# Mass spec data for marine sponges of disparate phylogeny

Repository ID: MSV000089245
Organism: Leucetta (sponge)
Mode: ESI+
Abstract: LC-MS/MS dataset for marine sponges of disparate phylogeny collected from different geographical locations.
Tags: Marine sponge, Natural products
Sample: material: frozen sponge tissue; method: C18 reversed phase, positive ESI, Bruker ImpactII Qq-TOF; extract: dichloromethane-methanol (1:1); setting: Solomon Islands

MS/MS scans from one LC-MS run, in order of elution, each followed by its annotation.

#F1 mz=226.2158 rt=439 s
> <67.054, 7> <C5H7+>
> <70.065, 9> <C4H8N+>
> <77.038, 7> <C6H5+>
> <79.054, 18> <C6H7+>
> <81.070, 16> <C6H9+>
> <91.054, 21> <C7H7+>
> <93.070, 12> <C7H9+>
> <95.085, 15> <C7H11+>
> <105.070, 12> <C8H9+>
> <107.085, 8> <C8H11+>
> <109.101, 7> <C8H13+>
> <117.070, 5>
> <119.085, 7> <C9H11+>
> <121.101, 6> <C9H13+>
> <207.198, 32>
> <208.205, 100> <C14H26N+>
> <219.198, 41>
> <220.205, 42>
What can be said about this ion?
Ion formula C14H28NO+; adduct and structure open. Estimated probability 0.98.

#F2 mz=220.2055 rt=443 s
> <67.054, 2> <C5H7+>
> <70.065, 6> <C4H8N+>
> <77.038, 3> <C6H5+>
> <79.054, 6> <C6H7+>
> <81.070, 5> <C6H9+>
> <91.054, 8> <C7H7+>
> <93.070, 4> <C7H9+>
> <95.085, 3> <C7H11+>
> <96.081, 2> <C6H10N+>
> <105.070, 4> <C8H9+>
> <107.086, 2> <C8H11+>
> <117.070, 2> <C9H9+>
> <119.085, 3> <C9H11+>
> <131.086, 2>
> <140.143, 2> <C9H18N+>
> <202.206, 4>
> <214.206, 2>
> <220.205, 100> <precursor>
Identity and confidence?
Ion formula C15H26N+; adduct and structure open. Estimated probability 0.99.

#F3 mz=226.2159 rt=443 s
> <67.054, 5> <C5H7+>
> <70.065, 6> <C4H8N+>
> <77.039, 4> <C6H5+>
> <79.054, 11> <C6H7+>
> <81.070, 12> <C6H9+>
> <91.054, 12> <C7H7+>
> <93.070, 10> <C7H9+>
> <95.085, 10> <C7H11+>
> <105.070, 8> <C8H9+>
> <107.085, 5> <C8H11+>
> <109.101, 6> <C8H13+>
> <119.085, 4> <C9H11+>
> <121.101, 4> <C9H13+>
> <207.198, 12>
> <208.206, 100> <C14H26N+>
> <209.208, 4>
> <219.197, 16>
> <220.206, 36>
Identity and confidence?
Ion formula C14H28NO+; adduct and structure open. Estimated probability 0.96.
